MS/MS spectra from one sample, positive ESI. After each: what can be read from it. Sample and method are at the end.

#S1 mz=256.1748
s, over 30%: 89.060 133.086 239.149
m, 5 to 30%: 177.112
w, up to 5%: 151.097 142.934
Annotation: C10H22O6, seen as [M+NH4]+; assigned to pentaethylene glycol, OCCOCCOCCOCCOCCO. Likely class: Organooxygen compounds. RT 11.7 min.
Chance of each structure for C10H22O6 [M+NH4]+: pentaethylene glycol, OCCOCCOCCOCCOCCO, p=0.91; other, p=0.09
Assigned peaks: 239.149 = C10H23O6+ loss of NH3; 177.112 = C8H17O4+ loss of C2H9NO2; 151.097 = C6H15O4+ loss of C4H11NO2; 133.086 = C6H13O3+ loss of C4H13NO3; 89.060 = C4H9O2+ loss of C6H17NO4

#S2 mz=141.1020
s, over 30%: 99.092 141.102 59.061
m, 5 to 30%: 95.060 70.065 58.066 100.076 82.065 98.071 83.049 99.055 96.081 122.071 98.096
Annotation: Composition C7H13N2O+; not identified further. RT 11.7 min.
Assigned peaks: 141.102 = C7H13N2O+ precursor; 100.076 = C5H10NO+ loss of C2H3N; 99.092 = C5H11N2+ loss of C2H2O; 99.055 = C4H7N2O+ loss of C3H6; 98.096 = C6H12N+ loss of HNCO; 96.081 = C6H10N+ loss of CH3NO; 95.060 = C5H7N2+ loss of C2H6O; 83.049 = C5H7O+ loss of C2H6N2; 82.065 = C5H8N+ loss of C2H5NO; 70.065 = C4H8N+ loss of C3H5NO; 59.061 = C2H7N2+ loss of C5H6O; 58.066 = C3H8N+ loss of C4H5NO

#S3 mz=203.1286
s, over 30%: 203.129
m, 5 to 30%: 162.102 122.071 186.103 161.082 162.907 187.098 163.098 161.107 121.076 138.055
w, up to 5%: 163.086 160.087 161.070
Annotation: Composition C11H15N4+; not identified further. RT 11.7 min.
Assigned peaks: 203.129 = C11H15N4+ precursor; 187.098 = C10H11N4+ loss of CH4; 186.103 = C11H12N3+ loss of NH3; 163.098 = C8H11N4+ loss of C3H4; 162.102 = C9H12N3+ loss of C2H3N; 161.107 = C10H13N2+ loss of CH2N2; 161.082 = C8H9N4+ loss of C3H6; 160.087 = C9H10N3+ loss of C2H5N; 122.071 = C6H8N3+ loss of C5H7N; 121.076 = C7H9N2+ loss of C4H6N2

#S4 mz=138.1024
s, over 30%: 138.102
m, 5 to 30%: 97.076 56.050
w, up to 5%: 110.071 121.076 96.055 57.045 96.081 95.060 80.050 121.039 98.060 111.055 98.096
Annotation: Composition C7H12N3+; not identified further. RT 11.7 min.
Assigned peaks: 138.102 = C7H12N3+ precursor; 121.076 = C7H9N2+ loss of NH3; 110.071 = C5H8N3+ loss of C2H4; 98.096 = C6H12N+ loss of CN2; 97.076 = C5H9N2+ loss of C2H3N; 96.081 = C6H10N+ loss of CH2N2; 96.055 = C4H6N3+ loss of C3H6; 95.060 = C5H7N2+ loss of C2H5N; 80.050 = C5H6N+ loss of C2H6N2; 57.045 = C2H5N2+ loss of C5H7N; 56.050 = C3H6N+ loss of C4H6N2

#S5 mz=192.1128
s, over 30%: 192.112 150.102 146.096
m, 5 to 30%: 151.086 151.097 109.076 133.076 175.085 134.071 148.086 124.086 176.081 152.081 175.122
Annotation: Composition C10H14N3O+; not identified further. RT 11.7 min.
Assigned peaks: 192.112 = C10H14N3O+ precursor; 176.081 = C9H10N3O+ loss of CH4; 152.081 = C7H10N3O+ loss of C3H4; 151.086 = C8H11N2O+ loss of C2H3N; 150.102 = C8H12N3+ loss of C2H2O; 148.086 = C8H10N3+ loss of C2H4O; 134.071 = C7H8N3+ loss of C3H6O; 133.076 = C8H9N2+ loss of C2H5NO; 124.086 = C6H10N3+ loss of C4H4O; 109.076 = C6H9N2+ loss of C4H5NO

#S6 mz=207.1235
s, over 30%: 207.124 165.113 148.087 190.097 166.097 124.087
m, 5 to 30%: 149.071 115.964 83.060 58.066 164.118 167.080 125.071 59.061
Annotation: Composition C10H15N4O+; not identified further. RT 11.7 min.
Assigned peaks: 207.124 = C10H15N4O+ precursor; 190.097 = C10H12N3O+ loss of NH3; 166.097 = C8H12N3O+ loss of C2H3N; 165.113 = C8H13N4+ loss of C2H2O; 164.118 = C9H14N3+ loss of HNCO; 149.071 = C8H9N2O+ loss of C2H6N2; 148.087 = C8H10N3+ loss of C2H5NO; 125.071 = C6H9N2O+ loss of C4H6N2; 124.087 = C6H10N3+ loss of C4H5NO; 83.060 = C4H7N2+ loss of C6H8N2O; 59.061 = C2H7N2+ loss of C8H8N2O; 58.066 = C3H8N+ loss of C7H7N3O

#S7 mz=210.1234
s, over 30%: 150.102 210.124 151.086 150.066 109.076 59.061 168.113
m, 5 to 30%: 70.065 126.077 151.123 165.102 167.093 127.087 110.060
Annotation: Ion C10H16N3O2+, likely [M+H]+ of C10H15N3O2; structure open. RT 11.7 min.
Assigned peaks: 210.124 = C10H16N3O2+ precursor; 168.113 = C8H14N3O+ loss of C2H2O; 165.102 = C9H13N2O+ loss of CH3NO; 151.123 = C9H15N2+ loss of CHNO2; 151.086 = C8H11N2O+ loss of C2H5NO; 150.102 = C8H12N3+ loss of C2H4O2; 150.066 = C7H8N3O+ loss of C3H8O; 127.087 = C6H11N2O+ loss of C4H5NO; 110.060 = C6H8NO+ loss of C4H8N2O; 109.076 = C6H9N2+ loss of C4H7NO2; 70.065 = C4H8N+ loss of C6H8N2O2; 59.061 = C2H7N2+ loss of C8H9NO2

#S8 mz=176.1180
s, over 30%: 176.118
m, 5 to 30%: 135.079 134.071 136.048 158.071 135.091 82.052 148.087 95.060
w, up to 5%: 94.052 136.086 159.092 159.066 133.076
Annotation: Composition C10H14N3+; not identified further. RT 11.7 min.
Assigned peaks: 176.118 = C10H14N3+ precursor; 159.092 = C10H11N2+ loss of NH3; 148.087 = C8H10N3+ loss of C2H4; 136.086 = C7H10N3+ loss of C3H4; 135.091 = C8H11N2+ loss of C2H3N; 135.079 = C7H9N3+•; 134.071 = C7H8N3+ loss of C3H6; 133.076 = C8H9N2+ loss of C2H5N; 95.060 = C5H7N2+ loss of C5H7N; 94.052 = C5H6N2+•

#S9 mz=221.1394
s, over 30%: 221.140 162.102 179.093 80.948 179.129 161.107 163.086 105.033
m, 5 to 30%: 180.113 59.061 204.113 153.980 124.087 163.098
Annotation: Composition C11H17N4O+; not identified further. This ion alone may not settle the call. RT 11.8 min.
Assigned peaks: 221.140 = C11H17N4O+ precursor; 204.113 = C11H14N3O+ loss of NH3; 180.113 = C9H14N3O+ loss of C2H3N; 179.129 = C9H15N4+ loss of C2H2O; 179.093 = C8H11N4O+ loss of C3H6; 163.098 = C8H11N4+ loss of C3H6O; 163.086 = C9H11N2O+ loss of C2H6N2; 162.102 = C9H12N3+ loss of C2H5NO; 161.107 = C10H13N2+ loss of CH4N2O; 124.087 = C6H10N3+ loss of C5H7NO; 105.033 = C7H5O+ loss of C4H12N4; 59.061 = C2H7N2+ loss of C9H10N2O

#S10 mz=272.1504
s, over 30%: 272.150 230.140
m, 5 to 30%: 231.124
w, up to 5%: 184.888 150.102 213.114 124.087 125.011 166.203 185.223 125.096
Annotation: Composition C14H18N5O+; not identified further. This ion alone may not settle the call. RT 11.7 min.
Assigned peaks: 272.150 = C14H18N5O+ precursor; 231.124 = C12H15N4O+ loss of C2H3N; 230.140 = C12H16N5+ loss of C2H2O; 150.102 = C8H12N3+ loss of C6H6N2O; 125.096 = C8H13O+ loss of C6H5N5; 124.087 = C6H10N3+ loss of C8H8N2O

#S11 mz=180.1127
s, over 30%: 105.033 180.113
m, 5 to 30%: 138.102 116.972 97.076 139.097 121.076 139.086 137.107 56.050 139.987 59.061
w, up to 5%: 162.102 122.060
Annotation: Composition C9H14N3O+; not identified further. RT 11.7 min.
Assigned peaks: 180.113 = C9H14N3O+ precursor; 162.102 = C9H12N3+ loss of H2O; 139.086 = C7H11N2O+ loss of C2H3N; 138.102 = C7H12N3+ loss of C2H2O; 137.107 = C8H13N2+ loss of HNCO; 122.060 = C7H8NO+ loss of C2H6N2; 121.076 = C7H9N2+ loss of C2H5NO; 105.033 = C7H5O+ loss of C2H9N3; 97.076 = C5H9N2+ loss of C4H5NO; 59.061 = C2H7N2+ loss of C7H7NO; 56.050 = C3H6N+ loss of C6H8N2O

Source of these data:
Organism or sample type: Homo sapiens
Instrument: Q Exactive
Method: C18 RP-UHPLC, positive mode, Q Exactive
Material: urine
Study: IIN - Seed Urine Data
Tags: Urine, Diabetes, Human
